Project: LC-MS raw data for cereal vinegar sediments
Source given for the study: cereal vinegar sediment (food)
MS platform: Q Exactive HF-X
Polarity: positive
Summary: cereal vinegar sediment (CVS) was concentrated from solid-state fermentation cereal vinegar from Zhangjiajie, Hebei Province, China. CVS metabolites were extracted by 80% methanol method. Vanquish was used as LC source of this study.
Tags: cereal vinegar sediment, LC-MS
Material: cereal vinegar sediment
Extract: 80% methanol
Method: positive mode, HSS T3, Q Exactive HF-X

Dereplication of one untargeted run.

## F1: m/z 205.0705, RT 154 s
97.029 100 C5H5O2+
85.029 55 C4H5O2+
109.029 48 C6H5O2+
127.039 42 C6H7O3+
69.034 36 C4H5O+
81.034 26 C5H5O+
99.045 22 C5H7O2+
88.040 12
139.039 11 C7H7O3+
72.082 9
187.060 8 C8H11O5+
145.050 7 C6H9O4+
163.019 7
61.029 7 C2H5O2+
55.019 6 C3H3O+
73.029 6 C3H5O2+
71.050 5 C4H7O+
57.034 5 C3H5O+
134.045 5
187.019 5
160.061 4
116.035 4
Composition C8H13O6+; not identified further.

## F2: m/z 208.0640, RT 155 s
144.066 100 C6H10NO3+
162.058 25
208.061 23
98.061 21 C5H8NO+
114.055 10 C5H8NO2+
166.054 9 C5H12NO3S+
133.032 7 C5H9O2S+
56.050 6 C3H6N+
74.024 4 C2H4NO2+
88.040 4 C3H6NO2+
84.045 4 C4H6NO+
134.060 4
180.066 4
C7H14NO4S+; most likely C7H13NO4S as [M+H]+. No structure assigned. Class: Carboxylic acids and derivatives.
Chance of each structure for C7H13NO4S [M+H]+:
N-Acetylmethionine sulfoxide, CC(=O)NC(CCS(C)=O)C(=O)O, p=0.23
none of these, p=0.77

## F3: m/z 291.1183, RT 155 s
130.087 100 C6H12NO2+
130.050 22 C5H8NO3+
172.061 10 C7H10NO4+
84.081 9 C5H10N+
97.029 5 C5H5O2+
126.055 5 C6H8NO2+
84.045 4
273.119 4
238.072 4
72.082 3
116.071 3
111.045 3
127.040 3
Composition C11H19N2O7+; not identified further.

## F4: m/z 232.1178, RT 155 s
232.119 100 precursor
214.108 51 C10H16NO4+
168.103 14 C9H14NO2+
186.113 12 C9H16NO3+
196.097 9 C10H14NO3+
88.076 5 C4H10NO+
186.077 5 C8H12NO4+
144.066 4 C6H10NO3+
187.108 3
72.082 3 C4H10N+
168.066 3 C8H10NO3+
97.029 3 C5H5O2+
127.039 3 C6H7O3+
214.071 2
114.056 2 C5H8NO2+
171.066 2
166.087 2
204.124 2
Composition C10H18NO5+; not identified further.

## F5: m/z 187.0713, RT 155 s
84.045 100 C4H6NO+
76.040 35 C2H6NO2+
81.034 34 C5H5O+
69.034 26 C4H5O+
116.071 23 C5H10NO2+
109.029 23 C6H5O2+
142.050 14 C6H8NO3+
141.111 11
187.073 10 precursor
127.039 9 C6H7O3+
99.045 7 C5H7O2+
85.029 6 C4H5O2+
97.029 5 C5H5O2+
114.055 4 C5H8NO2+
141.066 4 C6H9N2O2+
84.082 4 C5H10N+
128.071 4
53.039 4
169.061 3
Composition C7H11N2O4+; not identified further.

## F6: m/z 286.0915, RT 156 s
286.093 100 precursor
268.082 28 C12H14NO6+
126.092 24 C7H12NO+
250.071 15 C12H12NO5+
157.008 14
227.103 13
175.019 13
268.119 13
97.029 11 C5H5O2+
226.120 10
232.061 10 C12H10NO4+
124.076 8 C7H10NO+
240.095 8
72.082 8 C4H10N+
70.066 8 C4H8N+
154.050 7 C7H8NO3+
126.056 7 C6H8NO2+
244.040 7
190.051 6 C10H8NO3+
269.116 6
222.077 6 C11H12NO4+
204.065 5
Best ion formula, uncertain: C12H16NO7+.

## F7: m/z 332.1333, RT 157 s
170.082 100 C8H12NO3+
70.066 35 C4H8N+
152.071 34 C8H10NO2+
286.093 32 C12H16NO7+
332.137 28 precursor
314.125 18 C14H20NO7+
157.098 12
268.082 11 C12H14NO6+
245.114 9
185.093 8
97.029 7 C5H5O2+
72.082 6 C4H10N+
250.071 6
134.060 6 C8H8NO+
235.093 5
296.117 5
81.034 5 C5H5O+
168.066 4 C8H10NO3+
85.029 4 C4H5O2+
173.129 4
226.072 4
154.050 4
Composition C14H22NO8+; not identified further.

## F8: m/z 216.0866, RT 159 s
154.087 100 C8H12NO2+
136.076 86 C8H10NO+
137.060 16 C8H9O2+
139.087 11
108.081 10 C7H10N+
198.077 6 C9H12NO4+
84.081 6 C5H10N+
198.113 6
199.108 5
86.097 5 C5H12N+
216.089 4 precursor
88.040 4
180.066 4
155.091 3
111.045 3
Composition C9H14NO5+; not identified further.
